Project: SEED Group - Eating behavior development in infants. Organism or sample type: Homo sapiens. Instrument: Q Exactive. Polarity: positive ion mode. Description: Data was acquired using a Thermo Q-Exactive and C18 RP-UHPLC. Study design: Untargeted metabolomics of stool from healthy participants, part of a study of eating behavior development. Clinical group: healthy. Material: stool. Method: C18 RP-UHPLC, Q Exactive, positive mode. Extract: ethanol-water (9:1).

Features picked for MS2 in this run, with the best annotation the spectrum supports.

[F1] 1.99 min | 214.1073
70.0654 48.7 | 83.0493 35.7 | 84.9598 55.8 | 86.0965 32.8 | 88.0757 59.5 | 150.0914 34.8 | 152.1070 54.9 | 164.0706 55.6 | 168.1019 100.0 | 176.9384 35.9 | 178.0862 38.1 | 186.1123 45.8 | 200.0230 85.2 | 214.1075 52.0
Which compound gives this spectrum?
The ion is C10H16NO4+.

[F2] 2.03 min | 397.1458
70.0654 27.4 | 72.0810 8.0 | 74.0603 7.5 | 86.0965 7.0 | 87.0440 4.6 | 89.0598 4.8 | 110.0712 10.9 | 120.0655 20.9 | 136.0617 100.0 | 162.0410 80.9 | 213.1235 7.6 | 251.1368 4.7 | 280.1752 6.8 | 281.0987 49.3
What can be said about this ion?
Ion C15H21N6O7+, likely [M+H]+ of C15H20N6O7; structure open. Class: Purine nucleosides.
Structure candidates for C15H20N6O7 [M+H]+, most likely first: CC(O)C(NC(=O)Nc1ncnc2c1ncn2C1CC(O)C(CO)O1)C(=O)O (in silico) 0.22; something else 0.78

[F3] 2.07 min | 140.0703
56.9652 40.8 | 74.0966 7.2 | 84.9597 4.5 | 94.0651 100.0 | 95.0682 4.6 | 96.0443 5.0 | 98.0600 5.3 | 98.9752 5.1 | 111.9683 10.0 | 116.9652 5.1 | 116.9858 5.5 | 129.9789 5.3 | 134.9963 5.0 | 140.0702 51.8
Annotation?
Ion C7H10NO2+, likely [M+H]+ of C7H9NO2; structure open.

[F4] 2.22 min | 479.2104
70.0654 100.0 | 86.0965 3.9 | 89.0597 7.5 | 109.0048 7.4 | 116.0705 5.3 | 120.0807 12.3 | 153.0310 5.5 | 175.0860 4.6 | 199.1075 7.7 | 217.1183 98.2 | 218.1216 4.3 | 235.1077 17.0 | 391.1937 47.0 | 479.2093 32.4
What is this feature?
Ion C22H31N4O8+, likely [M+H]+ of C22H30N4O8; structure open. Class: Polypeptides.
Structure candidates for C22H30N4O8 [M+H]+, most likely first: CC(O)C(NC(=O)C1CCCN1C(=O)C(Cc1ccccc1)NC(=O)C(N)CC(=O)O)C(=O)O (in silico) 0.18; something else 0.82

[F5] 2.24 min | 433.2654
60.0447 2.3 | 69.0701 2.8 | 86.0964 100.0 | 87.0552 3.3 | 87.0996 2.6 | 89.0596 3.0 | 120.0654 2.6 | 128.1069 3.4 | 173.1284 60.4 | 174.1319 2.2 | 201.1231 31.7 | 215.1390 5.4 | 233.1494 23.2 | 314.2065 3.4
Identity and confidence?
Ion C19H37N4O7+, likely [M+H]+ of C19H36N4O7; structure open.

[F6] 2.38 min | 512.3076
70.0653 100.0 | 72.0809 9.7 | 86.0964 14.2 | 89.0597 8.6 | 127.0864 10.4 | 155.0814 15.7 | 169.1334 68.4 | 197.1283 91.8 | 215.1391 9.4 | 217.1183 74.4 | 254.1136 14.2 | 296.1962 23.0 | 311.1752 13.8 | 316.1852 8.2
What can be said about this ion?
Ion C24H42N5O7+, likely [M+H]+ of C24H41N5O7; structure open. Class: Polypeptides.

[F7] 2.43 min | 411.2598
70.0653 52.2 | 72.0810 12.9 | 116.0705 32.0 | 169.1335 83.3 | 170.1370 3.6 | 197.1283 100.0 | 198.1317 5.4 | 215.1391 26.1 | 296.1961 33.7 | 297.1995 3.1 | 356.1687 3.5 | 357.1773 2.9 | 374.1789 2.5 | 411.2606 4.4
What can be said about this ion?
Ion C20H35N4O5+, likely [M+H]+ of C20H34N4O5; structure open. Class: Polypeptides.
Structure candidates for C20H34N4O5 [M+H]+, most likely first: CC(C)C(N)C(=O)N1CCCC1C(=O)NC(C(=O)N1CCCC1C(=O)O)C(C)C (in silico) 0.21; Pro-Val-Val-Pro, CC(C)C(NC(=O)C1CCCN1)C(=O)NC(C(=O)N1CCCC1C(=O)O)C(C)C 0.04; something else 0.75

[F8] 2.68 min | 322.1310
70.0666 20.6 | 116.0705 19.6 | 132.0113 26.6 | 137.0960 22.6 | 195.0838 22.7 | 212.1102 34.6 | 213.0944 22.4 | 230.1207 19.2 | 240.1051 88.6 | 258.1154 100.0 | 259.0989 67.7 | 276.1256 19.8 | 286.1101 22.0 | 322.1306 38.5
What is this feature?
Ion C13H24NO6S+, likely [M+H]+ of C13H23NO6S; structure open. Class: Carboxylic acids and derivatives.

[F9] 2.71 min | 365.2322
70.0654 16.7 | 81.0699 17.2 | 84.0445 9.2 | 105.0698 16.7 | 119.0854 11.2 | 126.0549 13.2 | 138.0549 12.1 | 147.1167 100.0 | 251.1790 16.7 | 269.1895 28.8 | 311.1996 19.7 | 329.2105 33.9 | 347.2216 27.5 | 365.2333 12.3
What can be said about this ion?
Level 4: C21H33O5+.

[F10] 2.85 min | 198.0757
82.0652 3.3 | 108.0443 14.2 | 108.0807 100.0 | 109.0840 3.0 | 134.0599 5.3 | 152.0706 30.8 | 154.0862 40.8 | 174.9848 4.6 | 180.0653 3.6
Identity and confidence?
Ion C9H12NO4+, likely [M+H]+ of C9H11NO4; structure open.
Structure candidates for C9H11NO4 [M+H]+, most likely first: 1-(1-carboxyethyl)-5-methylpyrrole-2-carboxylic acid, Cc1ccc(C(=O)O)n1C(C)C(=O)O 0.27; 1-(1-carboxyethyl)-2-methylpyrrole-3-carboxylic acid, Cc1c(C(=O)O)ccn1C(C)C(=O)O 0.05; 2-(1-carboxyethyl)-1-methylpyrrole-3-carboxylic acid, CC(C(=O)O)c1c(C(=O)O)ccn1C 0.04; something else 0.64

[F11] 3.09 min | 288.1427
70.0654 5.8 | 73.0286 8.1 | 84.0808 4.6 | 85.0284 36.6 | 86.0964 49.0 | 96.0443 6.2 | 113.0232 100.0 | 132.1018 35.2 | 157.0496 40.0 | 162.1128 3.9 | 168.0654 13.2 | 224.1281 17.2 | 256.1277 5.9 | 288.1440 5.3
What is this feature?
Ion C13H22NO6+, likely [M+H]+ of C13H21NO6; structure open. Class: Carboxylic acids and derivatives.

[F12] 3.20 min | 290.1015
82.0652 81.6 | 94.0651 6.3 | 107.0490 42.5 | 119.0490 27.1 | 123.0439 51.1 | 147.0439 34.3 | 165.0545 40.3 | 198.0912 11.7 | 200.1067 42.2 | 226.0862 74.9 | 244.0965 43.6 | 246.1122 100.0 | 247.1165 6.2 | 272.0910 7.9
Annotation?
Ion C15H16NO5+, likely [M+H]+ of C15H15NO5; structure open.

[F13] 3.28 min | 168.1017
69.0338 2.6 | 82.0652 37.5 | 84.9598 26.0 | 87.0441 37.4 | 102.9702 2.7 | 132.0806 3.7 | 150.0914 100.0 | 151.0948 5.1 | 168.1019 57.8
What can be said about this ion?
Ion C9H14NO2+, likely [M+H]+ of C9H13NO2; structure open.

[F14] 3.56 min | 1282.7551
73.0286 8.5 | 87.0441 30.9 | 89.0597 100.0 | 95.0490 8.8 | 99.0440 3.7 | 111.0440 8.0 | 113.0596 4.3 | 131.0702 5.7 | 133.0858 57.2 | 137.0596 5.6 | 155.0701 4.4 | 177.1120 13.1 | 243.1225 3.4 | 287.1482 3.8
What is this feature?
Ion C56H116NO30+, likely [2M+NH4]+ of C28H56O15; structure open. This ion alone may not settle the call.

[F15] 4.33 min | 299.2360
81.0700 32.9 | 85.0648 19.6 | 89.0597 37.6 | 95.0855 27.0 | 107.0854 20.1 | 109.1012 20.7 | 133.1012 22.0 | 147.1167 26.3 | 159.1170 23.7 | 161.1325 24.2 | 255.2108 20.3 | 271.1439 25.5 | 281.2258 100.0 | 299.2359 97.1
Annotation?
The ion is C21H31O+.

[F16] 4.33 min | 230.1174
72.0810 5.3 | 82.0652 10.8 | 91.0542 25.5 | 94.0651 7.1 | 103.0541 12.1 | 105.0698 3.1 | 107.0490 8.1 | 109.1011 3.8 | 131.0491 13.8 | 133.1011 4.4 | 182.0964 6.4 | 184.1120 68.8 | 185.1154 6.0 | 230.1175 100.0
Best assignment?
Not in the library, but it fragments like 3-phenyl-2-pyrrolylpropanoic acid (O=C(O)C(Cc1ccccc1)n1cccc1) offset by +14.0157 = +CH2. Ion C14H16NO2+, neutral C14H15NO2. Probably one more CH2 (methylated form or homolog); the site is not known. The link is tentative.

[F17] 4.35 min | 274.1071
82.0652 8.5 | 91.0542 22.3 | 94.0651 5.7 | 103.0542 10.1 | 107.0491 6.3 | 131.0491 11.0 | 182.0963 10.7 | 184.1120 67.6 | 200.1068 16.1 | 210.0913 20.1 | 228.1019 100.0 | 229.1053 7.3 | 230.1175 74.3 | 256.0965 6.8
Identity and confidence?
Ion C15H16NO4+, likely [M+H]+ of C15H15NO4; structure open. Class: Phenylpropanoic acids.
Structure candidates for C15H15NO4 [M+H]+, most likely first: Cc1ccc(C(=O)O)n1C(Cc1ccccc1)C(=O)O (in silico) 0.09; 3,4-dimethyl-4-phenyl-1H-pyridine-2,6-dicarboxylic acid, CC1=C(C(=O)O)NC(C(=O)O)=CC1(C)c1ccccc1 0.03; CC1=C(C(=O)O)C(c2ccccc2)C(C)C(C(=O)O)=N1 0.03; something else 0.85

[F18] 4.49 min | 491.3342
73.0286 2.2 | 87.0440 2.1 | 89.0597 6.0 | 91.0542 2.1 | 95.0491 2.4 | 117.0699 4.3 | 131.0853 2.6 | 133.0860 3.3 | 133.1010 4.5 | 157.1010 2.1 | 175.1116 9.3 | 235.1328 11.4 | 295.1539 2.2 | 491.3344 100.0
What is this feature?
Ion C27H48NaO6+, likely [M+Na]+ of C27H48O6; structure open. Class: Steroids and steroid derivatives. This ion alone may not settle the call.

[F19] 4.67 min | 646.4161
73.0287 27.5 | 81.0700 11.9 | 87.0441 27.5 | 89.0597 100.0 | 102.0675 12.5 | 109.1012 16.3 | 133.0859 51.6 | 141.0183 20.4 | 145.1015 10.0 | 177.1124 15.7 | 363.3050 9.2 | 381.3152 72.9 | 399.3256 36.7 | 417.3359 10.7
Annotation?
Ion C33H60NO11+, likely [M+NH4]+ of C33H56O11; structure open. Class: Steroids and steroid derivatives.

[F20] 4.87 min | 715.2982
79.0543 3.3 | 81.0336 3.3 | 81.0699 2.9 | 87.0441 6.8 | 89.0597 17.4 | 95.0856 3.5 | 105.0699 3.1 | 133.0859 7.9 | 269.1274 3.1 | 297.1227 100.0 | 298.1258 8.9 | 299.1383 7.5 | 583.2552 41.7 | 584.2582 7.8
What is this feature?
Ion C38H43N4O10+, likely [M+H]+ of C38H42N4O10; structure open. Class: Tetrapyrroles and derivatives.

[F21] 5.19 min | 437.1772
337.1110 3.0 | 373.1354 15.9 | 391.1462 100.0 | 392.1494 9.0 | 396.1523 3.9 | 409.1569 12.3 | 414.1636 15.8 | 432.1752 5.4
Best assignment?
Unknown.

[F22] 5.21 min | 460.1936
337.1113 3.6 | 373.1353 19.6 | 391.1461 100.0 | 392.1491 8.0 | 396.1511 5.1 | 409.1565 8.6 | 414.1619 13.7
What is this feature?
Unknown.

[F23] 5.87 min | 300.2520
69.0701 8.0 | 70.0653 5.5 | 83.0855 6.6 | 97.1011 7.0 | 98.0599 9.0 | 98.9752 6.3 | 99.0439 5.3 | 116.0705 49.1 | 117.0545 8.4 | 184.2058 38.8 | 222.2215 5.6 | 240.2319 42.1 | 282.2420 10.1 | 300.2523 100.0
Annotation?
Ion formula probably C17H34NO3+.

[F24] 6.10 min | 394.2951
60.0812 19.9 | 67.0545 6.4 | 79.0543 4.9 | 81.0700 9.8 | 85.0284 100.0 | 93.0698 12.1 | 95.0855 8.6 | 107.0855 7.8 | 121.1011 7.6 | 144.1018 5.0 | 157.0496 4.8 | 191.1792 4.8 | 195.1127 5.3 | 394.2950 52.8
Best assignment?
The ion is C23H40NO4+. Class: Fatty Acyls.

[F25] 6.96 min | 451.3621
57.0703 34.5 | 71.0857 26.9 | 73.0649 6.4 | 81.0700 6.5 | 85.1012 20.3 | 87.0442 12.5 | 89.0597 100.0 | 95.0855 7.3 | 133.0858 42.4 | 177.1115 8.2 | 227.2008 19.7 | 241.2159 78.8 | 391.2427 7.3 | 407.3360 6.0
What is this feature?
Ion C24H51O7+, likely [M+H]+ of C24H50O7; structure open. Class: Organooxygen compounds.
Structure candidates for C24H50O7 [M+H]+, most likely first: Hexaethylene glycol monododecyl ether, CCCCCCCCCCCCOCCOCCOCCOCCOCCOCCO 0.26; something else 0.74

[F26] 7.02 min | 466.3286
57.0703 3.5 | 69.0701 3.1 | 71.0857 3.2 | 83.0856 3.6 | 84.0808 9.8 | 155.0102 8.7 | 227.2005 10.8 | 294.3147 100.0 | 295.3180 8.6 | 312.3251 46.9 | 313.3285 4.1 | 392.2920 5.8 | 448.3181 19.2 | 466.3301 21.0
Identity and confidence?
Ion C23H49NO6P+, likely [M+H]+ of C23H48NO6P; structure open. Class: Glycerophospholipids.

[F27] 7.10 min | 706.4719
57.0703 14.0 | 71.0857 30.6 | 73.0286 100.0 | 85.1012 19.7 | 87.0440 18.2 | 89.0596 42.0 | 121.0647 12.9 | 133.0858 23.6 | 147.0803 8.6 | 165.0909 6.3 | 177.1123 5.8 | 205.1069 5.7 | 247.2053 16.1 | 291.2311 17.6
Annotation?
Ion C36H68NO12+, likely [M+NH4]+ of C36H64O12; structure open.
Structure candidates for C36H64O12 [M+NH4]+, most likely first: CCCCCCCCCc1ccc(OCCOCCOCCOCCOCCOCCOCCOCCOCCOCCOC=O)cc1 (in silico) 0.15; CCCCCCCCCc1ccc(OCCOCCOCCOCCOCCOCCOCCOCCOCCOCC(=O)OC)cc1 0.08; CCCCCCCCCc1ccc(OCCOCCOCCOCCOCCOCCOCCOCCOCCOCCC(=O)O)cc1 0.07; something else 0.70

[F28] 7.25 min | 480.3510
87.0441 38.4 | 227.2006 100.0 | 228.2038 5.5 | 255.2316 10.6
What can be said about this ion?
Ion C24H50NO8+, likely [M+NH4]+ of C24H46O8; structure open. Class: Fatty Acyls.
Structure candidates for C24H46O8 [M+NH4]+, most likely first: CCCCCCCCCCCC(=O)OCCOCCOCCOCCOCCOC(C)=O 0.44; CCCCCCCCCCCC(=O)OCCOCCOCCOCCOCCC(=O)OC 0.15; CCCCCCCCCCCCCC(=O)OCCOCCOCCOCCOCC(=O)O (in silico) 0.03; something else 0.38

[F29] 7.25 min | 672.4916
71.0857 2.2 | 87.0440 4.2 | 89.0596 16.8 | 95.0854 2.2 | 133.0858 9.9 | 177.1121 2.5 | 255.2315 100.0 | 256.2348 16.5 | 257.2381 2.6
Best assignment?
Ion C33H70NO12+, likely [M+NH4]+ of C33H66O12; structure open.
Structure candidates for C33H66O12 [M+NH4]+, most likely first: CCCCCCCCCCCCCC(=O)OCCOCCOCCOCCOCC(O)COCCOCCOCCOCCO (in silico) 0.08; CCCCCCCCCCCCCC(=O)OCCOCCOCCOCCOCCOCC(O)COCCOCCOCCO (in silico) 0.04; something else 0.88

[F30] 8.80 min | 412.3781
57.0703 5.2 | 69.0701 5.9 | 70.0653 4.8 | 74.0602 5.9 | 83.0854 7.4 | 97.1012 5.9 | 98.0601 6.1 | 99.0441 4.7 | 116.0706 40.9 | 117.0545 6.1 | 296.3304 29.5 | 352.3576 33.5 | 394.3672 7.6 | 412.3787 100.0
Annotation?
The ion is C25H50NO3+.

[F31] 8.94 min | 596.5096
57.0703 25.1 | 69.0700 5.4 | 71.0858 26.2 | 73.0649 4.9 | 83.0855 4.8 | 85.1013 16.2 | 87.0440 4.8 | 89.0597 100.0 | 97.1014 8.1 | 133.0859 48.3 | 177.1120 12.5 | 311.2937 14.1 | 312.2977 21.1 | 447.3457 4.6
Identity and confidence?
Ion C32H70NO8+, likely [M+NH4]+ of C32H66O8; structure open. Class: Organooxygen compounds.
Structure candidates for C32H66O8 [M+NH4]+, most likely first: CCCCCCCCCCCCCCCCCCOCCOCCOCCOCCOCCOCCOCCO 0.51; something else 0.49
